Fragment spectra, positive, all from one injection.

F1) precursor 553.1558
153.018(100%) (C7H5O4+), 263.091(33%) (C14H15O5+), 329.102(18%) (C18H17O6+), 297.061(15%) (C13H13O8+), 195.029(12%) (C9H7O5+), 171.029(11%) (C7H7O5+), 365.123(10%) (C18H21O8+), 347.112(10%), 281.102(9%) (C14H17O6+), 261.039(9%) (C13H9O6+), 315.070(7%), 287.091(6%) (C16H15O5+), 193.050(5%) (C10H9O4+), 221.154(5%) (C14H21O2+)
Likely formula C25H28O14 ([M+H]+, ion C25H29O14+). (p = 0.94). RT = 4.7 min

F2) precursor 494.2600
93.070(100%) (C7H9+), 135.117(73%) (C10H15+), 85.029(68%) (C4H5O2+), 145.049(58%) (C6H9O4+), 127.039(28%) (C6H7O3+), 107.086(17%) (C8H11+), 163.060(16%) (C6H11O5+), 97.029(13%) (C5H5O2+), 79.055(11%) (C6H7+), 109.102(6%) (C8H13+), 153.127(6%), 325.112(5%), 351.076(5%), 109.029(5%) (C6H5O2+)
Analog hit: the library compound | CC1(C)C2CC=C(COC3OC(COC4OCC(O)(CO)C4O)C(O)C(O)C3O)C1C2 | [M+NH4]+ | delta +30.0106 | +CH2O. 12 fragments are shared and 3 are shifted. Formula C22H36O11, [M+NH4]+. Treat the relationship as a lead only. RT = 4.7 min

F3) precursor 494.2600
135.117(100%) (C10H15+), 93.070(94%) (C7H9+), 85.029(74%) (C4H5O2+), 145.049(61%) (C6H9O4+), 127.039(30%) (C6H7O3+), 163.060(25%) (C6H11O5+), 107.086(22%) (C8H11+), 369.086(14%), 79.055(14%) (C6H7+), 97.029(13%) (C5H5O2+), 381.085(9%), 351.074(9%), 153.830(6%), 109.101(6%) (C8H13+)
Likely formula C22H36O11 ([M+NH4]+, ion C22H40NO11+). (p = 0.98). RT = 4.7 min

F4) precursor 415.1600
277.107(100%) (C15H17O5+), 331.118(61%) (C18H19O6+ (loss of CH8O4)), 195.029(57%) (C9H7O5+), 219.029(55%) (C11H7O5+), 361.128(41%) (C19H21O7+ (loss of 3 H2O)), 193.050(40%) (C10H9O4+), 319.117(34%) (C17H19O6+ (loss of C2H8O4)), 57.071(33%) (C4H9+), 247.097(33%) (C14H15O4+), 265.107(31%) (C14H17O5+), 151.039(27%) (C8H7O3+), 297.060(26%) (C13H13O8+), 205.049(24%) (C11H9O4+), 379.139(22%) (C19H23O8+ (loss of 2 H2O))
Likely formula C19H26O10 ([M+H]+, ion C19H27O10+). (p = 0.99). RT = 4.7 min

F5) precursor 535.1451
263.091(100%) (C14H15O5+), 153.018(63%) (C7H5O4+), 365.123(61%) (C18H21O8+), 329.102(32%) (C18H17O6+), 347.112(25%) (C18H19O7+), 287.091(24%) (C16H15O5+), 535.144(23%) (C25H27O13+ precursor), 245.081(22%) (C14H13O4+), 233.081(14%) (C13H13O4+), 311.092(10%) (C18H15O5+), 277.106(10%), 383.134(9%) (C18H23O9+), 517.135(8%) (C25H25O12+ (loss of H2O)), 235.097(8%) (C13H15O4+)
Likely formula C25H26O13 ([M+H]+, ion C25H27O13+). (p = 0.97). RT = 4.8 min

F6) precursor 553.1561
153.018(100%) (C7H5O4+), 263.091(99%) (C14H15O5+), 329.102(62%) (C18H17O6+), 195.029(34%) (C9H7O5+), 347.112(33%) (C18H19O7+), 365.123(28%) (C18H21O8+), 261.039(22%) (C13H9O6+), 287.091(21%), 281.102(20%) (C14H17O6+), 193.050(12%) (C10H9O4+), 305.102(11%) (C16H17O6+), 245.081(11%) (C14H13O4+), 517.135(10%) (C25H25O12+ (loss of 2 H2O)), 219.029(10%) (C11H7O5+)
Likely formula C25H28O14 ([M+H]+, ion C25H29O14+). (p = 0.96). RT = 4.8 min

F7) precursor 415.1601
277.107(100%) (C15H17O5+), 331.117(60%) (C18H19O6+ (loss of CH8O4)), 195.029(60%) (C9H7O5+), 219.029(51%) (C11H7O5+), 193.049(38%) (C10H9O4+), 57.071(38%) (C4H9+), 247.097(36%) (C14H15O4+), 265.107(34%) (C14H17O5+), 319.117(33%) (C17H19O6+ (loss of C2H8O4)), 151.039(31%) (C8H7O3+), 361.127(29%) (C19H21O7+ (loss of 3 H2O)), 205.049(28%) (C11H9O4+), 261.040(27%), 415.157(26%) (C19H27O10+ precursor)
Likely formula C19H26O10 ([M+H]+, ion C19H27O10+). (p = 0.99). RT = 4.8 min

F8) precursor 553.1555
263.091(100%) (C14H15O5+), 153.018(75%) (C7H5O4+), 329.102(62%) (C18H17O6+), 347.113(44%) (C18H19O7+), 281.101(35%) (C14H17O6+), 365.123(35%) (C18H21O8+), 287.091(25%) (C16H15O5+), 195.029(24%) (C9H7O5+), 517.134(22%) (C25H25O12+ (loss of 2 H2O)), 261.038(17%), 305.101(17%) (C16H17O6+), 193.050(12%) (C10H9O4+), 383.135(12%) (C18H23O9+), 245.080(11%) (C14H13O4+)
Likely formula C25H28O14 ([M+H]+, ion C25H29O14+). (p = 0.96). RT = 4.8 min

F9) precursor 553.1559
263.091(100%) (C14H15O5+), 153.018(83%) (C7H5O4+), 329.102(55%) (C18H17O6+), 347.111(34%), 365.121(30%), 195.029(25%) (C9H7O5+), 261.039(24%) (C13H9O6+), 281.103(24%) (C14H17O6+), 287.091(20%) (C16H15O5+), 517.135(16%) (C25H25O12+ (loss of 2 H2O)), 245.080(13%) (C14H13O4+), 151.039(13%) (C8H7O3+), 305.103(12%) (C16H17O6+), 235.060(12%) (C12H11O5+)
Likely formula C25H28O14 ([M+H]+, ion C25H29O14+). (p = 0.96). RT = 4.8 min

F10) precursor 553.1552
263.091(100%) (C14H15O5+), 153.018(70%) (C7H5O4+), 329.102(68%) (C18H17O6+), 347.113(41%) (C18H19O7+), 365.122(41%) (C18H21O8+), 281.102(41%) (C14H17O6+), 431.151(39%), 167.070(34%) (C9H11O3+), 195.029(27%) (C9H7O5+), 287.091(25%) (C16H15O5+), 261.039(21%), 517.136(19%) (C25H25O12+ (loss of 2 H2O)), 305.102(16%) (C16H17O6+), 217.050(12%) (C12H9O4+)
Likely formula C25H28O14 ([M+H]+, ion C25H29O14+). (p = 0.93). RT = 4.8 min

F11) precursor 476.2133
115.039(100%) (C5H7O3+), 133.050(99%) (C5H9O4+), 165.091(44%) (C10H13O2+), 87.045(43%) (C4H7O2+), 97.029(39%) (C5H5O2+), 69.034(26%) (C4H5O+), 85.029(20%) (C4H5O2+), 145.049(14%) (C6H9O4+), 150.076(14%) (C5H12NO4+), 153.018(8%), 57.034(7%) (C3H5O+), 137.060(7%), 127.039(6%) (C6H7O3+), 189.092(4%)
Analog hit: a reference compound | CC(C)=CCc1cc(OC2OC(COC3OCC(O)(CO)C3O)C(O)C(O)C2O)ccc1O | [M+NH4]+ | delta -14.0157 | -CH2. 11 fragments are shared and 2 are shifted. Ion C21H34NO11+, neutral C21H30O11. The formula is firmer than the structure. RT = 4.8 min

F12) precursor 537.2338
205.159(100%) (C14H21O+), 153.018(97%) (C7H5O4+), 223.169(33%) (C14H23O2+), 135.080(32%) (C9H11O+), 537.233(21%) (C27H37O11+ precursor), 315.071(19%) (C13H15O9+), 149.096(16%) (C10H13O+), 297.060(15%) (C13H13O8+), 171.029(11%) (C7H7O5+), 207.174(10%), 187.148(9%) (C14H19+), 83.050(8%) (C5H7O+), 163.148(4%) (C12H19+), 121.102(3%) (C9H13+)
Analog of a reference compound (CC1=C(CCC(C)OC2OC(COC(=O)c3cc(O)c(O)c(O)c3)C(O)C(O)C2O)C(C)(C)CC(=O)C1); mass difference +12.0000, +C. (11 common, 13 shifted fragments) Likely C27H36O11, observed as [M+H]+. The link is tentative. RT = 4.8 min

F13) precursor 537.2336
205.159(100%) (C14H21O+), 153.018(98%) (C7H5O4+), 223.169(38%) (C14H23O2+), 135.081(28%) (C9H11O+), 537.234(24%) (C27H37O11+ precursor), 315.072(24%) (C13H15O9+), 297.058(23%), 149.096(14%) (C10H13O+), 207.175(12%), 187.148(11%) (C14H19+), 171.029(11%) (C7H7O5+), 330.836(6%), 127.039(5%) (C6H7O3+), 149.129(5%)
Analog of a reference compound (CC1=CC(=O)CC(C)(C)C1CCC(C)OC1OC(COC(=O)c2cc(O)c(O)c(O)c2)C(O)C(O)C1O); mass difference +12.0000, +C. 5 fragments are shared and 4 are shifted. So [M+H]+ of C27H36O11. Treat the relationship as a lead only. RT = 4.9 min

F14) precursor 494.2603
93.070(100%) (C7H9+), 135.117(65%) (C10H15+), 85.029(61%) (C4H5O2+), 163.060(56%) (C6H11O5+), 145.050(56%) (C6H9O4+), 91.039(33%) (C3H7O3+), 127.039(32%) (C6H7O3+), 97.029(22%) (C5H5O2+), 107.086(14%) (C8H11+), 61.029(10%) (C2H5O2+), 79.055(8%) (C6H7+), 73.029(4%) (C3H5O2+), 153.127(4%), 297.169(4%)
Level 3: related to the [M+NH4]+ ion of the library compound, CC1(C)C2CC=C(COC3OC(COC4OCC(O)(CO)C4O)C(O)C(O)C3O)C1C2, with +CH2O (+30.0106 Da). (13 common, 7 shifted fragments) Likely C22H36O11, observed as [M+NH4]+. The formula is firmer than the structure. RT = 4.9 min

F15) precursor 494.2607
93.070(100%) (C7H9+), 135.117(69%) (C10H15+), 163.060(65%) (C6H11O5+), 85.029(60%) (C4H5O2+), 145.050(54%) (C6H9O4+), 127.039(32%) (C6H7O3+), 91.039(31%) (C3H7O3+), 97.029(19%) (C5H5O2+), 107.086(17%) (C8H11+), 61.029(9%) (C2H5O2+), 79.055(7%) (C6H7+), 297.169(4%) (C16H25O5+), 153.127(4%), 73.029(3%)
Likely formula C22H36O11 ([M+NH4]+, ion C22H40NO11+). Class: Prenol lipids. (p = 0.98). RT = 4.9 min

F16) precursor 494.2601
93.070(100%) (C7H9+), 163.060(66%) (C6H11O5+), 85.029(66%) (C4H5O2+), 135.117(65%) (C10H15+), 145.049(56%) (C6H9O4+), 127.039(37%) (C6H7O3+), 91.040(31%) (C3H7O3+), 97.029(20%) (C5H5O2+), 107.086(15%) (C8H11+), 61.029(7%) (C2H5O2+), 79.055(5%) (C6H7+), 73.029(4%) (C3H5O2+), 279.158(4%), 428.323(3%)
Likely formula C22H36O11 ([M+NH4]+, ion C22H40NO11+). Class: Prenol lipids. (p = 0.98). RT = 4.9 min

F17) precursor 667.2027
139.039(100%) (C7H7O3+), 193.086(88%) (C11H13O3+), 361.128(61%) (C19H21O7+), 181.049(34%) (C9H9O4+), 319.082(23%) (C16H15O7+), 307.080(15%), 163.039(14%) (C9H7O3+), 151.039(12%) (C8H7O3+), 205.086(11%) (C12H13O3+), 343.117(10%), 169.050(10%) (C8H9O4+), 181.086(5%) (C10H13O3+), 301.071(5%) (C16H13O6+), 289.072(5%) (C15H13O6+)
Likely formula C34H34O14 ([M+H]+, ion C34H35O14+). Class: Flavonoids. (p = 0.98). RT = 4.9 min

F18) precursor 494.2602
93.070(100%) (C7H9+), 135.117(67%) (C10H15+), 85.029(60%) (C4H5O2+), 145.050(57%) (C6H9O4+), 127.039(26%) (C6H7O3+), 163.060(19%) (C6H11O5+), 107.086(17%) (C8H11+), 97.029(14%) (C5H5O2+), 79.055(10%) (C6H7+), 109.029(5%) (C6H5O2+), 91.040(5%) (C3H7O3+), 69.034(4%) (C4H5O+), 153.128(3%), 91.055(3%) (C7H7+)
Level 3: related to the [M+NH4]+ ion of a known compound, CC1(C)C2CC=C(COC3OC(COC4OCC(O)(CO)C4O)C(O)C(O)C3O)C1C2, with +CH2O (+30.0106 Da). (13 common, 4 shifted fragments) Ion C22H40NO11+, neutral C22H36O11. The link is tentative. RT = 4.9 min

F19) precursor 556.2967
179.143(100%) (C12H19O+), 197.154(54%) (C12H21O2+), 161.132(45%) (C12H17+), 85.029(42%) (C4H5O2+), 145.049(38%) (C6H9O4+), 127.039(19%) (C6H7O3+), 215.164(17%) (C12H23O3+), 320.131(12%), 95.086(10%) (C7H11+), 163.060(10%) (C6H11O5+), 97.029(10%) (C5H5O2+), 319.128(8%), 137.133(7%) (C10H17+), 135.117(6%) (C10H15+)
Likely formula C24H42O13 ([M+NH4]+, ion C24H46NO13+). (p = 0.96). RT = 4.9 min

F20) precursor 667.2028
139.039(100%) (C7H7O3+), 193.086(91%) (C11H13O3+), 361.128(53%) (C19H21O7+), 181.049(33%) (C9H9O4+), 319.081(20%) (C16H15O7+), 307.081(18%) (C15H15O7+), 205.086(14%) (C12H13O3+), 151.039(14%) (C8H7O3+), 163.039(12%) (C9H7O3+), 343.118(10%) (C19H19O6+), 169.049(7%) (C8H9O4+), 301.070(5%) (C16H13O6+), 181.086(4%)
Likely formula C34H34O14 ([M+H]+, ion C34H35O14+). Class: Flavonoids. (p = 0.98). RT = 5.0 min

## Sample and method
Species: Myrtus communis
Instrument: Orbitrap Fusion
Material: leaf
Setting: botanical garden, adult live plants
Project: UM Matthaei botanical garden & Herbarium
